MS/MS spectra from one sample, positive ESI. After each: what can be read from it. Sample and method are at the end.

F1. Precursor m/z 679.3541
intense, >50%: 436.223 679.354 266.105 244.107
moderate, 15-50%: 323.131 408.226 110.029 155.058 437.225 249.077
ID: Formula only (level 4): C38H43FN8O3, [M+H]+. Retention time: 1.3 min.
Assigned peaks: 679.354 C38H44FN8O3+ precursor; 408.226 C24H30N3O3+; 244.107 C13H14N3O2+

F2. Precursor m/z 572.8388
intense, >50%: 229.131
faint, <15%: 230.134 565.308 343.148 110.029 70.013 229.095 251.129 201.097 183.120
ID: Unknown. Retention time: 3.5 min.

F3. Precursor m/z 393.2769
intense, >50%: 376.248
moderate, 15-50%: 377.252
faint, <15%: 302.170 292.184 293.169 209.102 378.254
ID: Formula only (level 4): C20H38N2O4, [M+Na]+. Retention time: 4.4 min.
Assigned peaks: 376.248 C20H35NNaO4+ (NH3 lost)

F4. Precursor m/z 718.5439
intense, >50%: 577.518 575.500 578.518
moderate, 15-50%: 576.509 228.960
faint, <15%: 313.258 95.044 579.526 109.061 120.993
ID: Lipid: PE 34:1 (C39H76NO8P, [M+H]+). Sum composition; the individual chains are not resolved. Retention time: 5.7 min.
Assigned peaks: 578.518 C36H68NO4+ (C3H9O4P lost); 577.518 C37H69O4+ (C2H8NO4P lost); 576.509 C33H71NO4P+ (C6H6O4 lost); 575.500 C37H67O4+ (C2H10NO4P lost)

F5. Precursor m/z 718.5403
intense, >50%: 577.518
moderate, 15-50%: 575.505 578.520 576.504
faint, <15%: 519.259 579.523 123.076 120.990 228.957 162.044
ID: Level 3: PE 34:1 | C39H76NO8P | [M+H]+. Retention time: 5.8 min.
Assigned peaks: 577.518 C37H69O4+ (C2H8NO4P lost); 575.505 C37H67O4+ (C2H10NO4P lost)

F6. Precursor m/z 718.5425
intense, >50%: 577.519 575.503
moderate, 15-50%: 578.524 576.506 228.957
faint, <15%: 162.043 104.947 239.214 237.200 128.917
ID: Lipid: PE 34:1 (C39H76NO8P, [M+H]+). Retention time: 5.9 min.
Assigned peaks: 577.519 C37H69O4+ (C2H8NO4P lost); 575.503 C37H67O4+ (C2H10NO4P lost)

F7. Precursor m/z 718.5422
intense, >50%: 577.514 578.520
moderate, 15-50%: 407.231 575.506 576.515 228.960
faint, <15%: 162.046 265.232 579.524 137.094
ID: [M+H]+ of PE 34:1, C39H76NO8P (rule-based lipid annotation). Retention time: 5.9 min.
Assigned peaks: 575.506 C37H67O4+ (C2H10NO4P lost)

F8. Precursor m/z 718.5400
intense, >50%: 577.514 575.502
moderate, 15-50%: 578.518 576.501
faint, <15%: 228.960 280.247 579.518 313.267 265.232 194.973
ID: Level 3: PE 34:1 | C39H76NO8P | [M+H]+. Retention time: 6.1 min.
Assigned peaks: 576.501 C36H66NO4+ (C3H11O4P lost); 575.502 C37H67O4+ (C2H10NO4P lost)

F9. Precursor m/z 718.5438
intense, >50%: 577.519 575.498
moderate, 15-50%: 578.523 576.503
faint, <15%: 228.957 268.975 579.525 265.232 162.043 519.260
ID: Fragments are those of a phosphatidylethanolamine. Mass fits PE 34:1, C39H76NO8P, as [M+H]+. Retention time: 6.1 min.
Assigned peaks: 577.519 C37H69O4+ (C2H8NO4P lost)

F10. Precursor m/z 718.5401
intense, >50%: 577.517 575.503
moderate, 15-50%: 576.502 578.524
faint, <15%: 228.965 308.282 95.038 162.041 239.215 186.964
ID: Fragments are those of a phosphatidylethanolamine. Mass fits PE 34:1, C39H76NO8P, as [M+H]+. Only the total of carbons and double bonds is known. Retention time: 6.2 min.
Assigned peaks: 578.524 C33H73NO4P+ (C6H4O4 lost); 577.517 C37H69O4+ (C2H8NO4P lost); 575.503 C37H67O4+ (C2H10NO4P lost); 186.964 C2H4O8P+; 162.041 C5H8NO5+

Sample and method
Organism or sample type: Xenorhabdus hominickii
Mass spectrometer: impact HD
Medium: DSMZ medium 535
Setting: growth temperature 30 C
Strain: DSM 17903
Extract: methanol
Dataset: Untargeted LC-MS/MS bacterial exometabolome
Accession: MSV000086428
